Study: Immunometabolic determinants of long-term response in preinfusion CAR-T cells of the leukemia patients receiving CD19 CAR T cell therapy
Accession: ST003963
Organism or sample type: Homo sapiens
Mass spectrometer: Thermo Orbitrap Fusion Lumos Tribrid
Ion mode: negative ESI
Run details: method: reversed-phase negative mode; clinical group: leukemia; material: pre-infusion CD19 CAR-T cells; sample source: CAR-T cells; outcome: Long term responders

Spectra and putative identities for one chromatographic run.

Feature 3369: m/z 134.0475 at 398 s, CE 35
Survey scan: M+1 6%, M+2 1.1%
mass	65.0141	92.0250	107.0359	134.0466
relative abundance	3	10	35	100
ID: Losses: CHN (hydrogen cyanide) to 107.0359. Putatively Adenine (C5H5N5, [M-H]-): c12ncnc(N)c1nc[nH]2

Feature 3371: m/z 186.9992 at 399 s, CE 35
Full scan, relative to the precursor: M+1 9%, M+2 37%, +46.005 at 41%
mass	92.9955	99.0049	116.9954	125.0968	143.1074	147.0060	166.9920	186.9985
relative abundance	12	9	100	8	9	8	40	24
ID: Composition C6HF6-; not identified further. Another ion of the same compound would help confirm this. Estimated probability 0.92.

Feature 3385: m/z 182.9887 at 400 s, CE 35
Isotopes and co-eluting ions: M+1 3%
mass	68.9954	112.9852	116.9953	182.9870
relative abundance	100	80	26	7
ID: Composition C3HF6O2-; not identified further. Estimated probability 0.92.
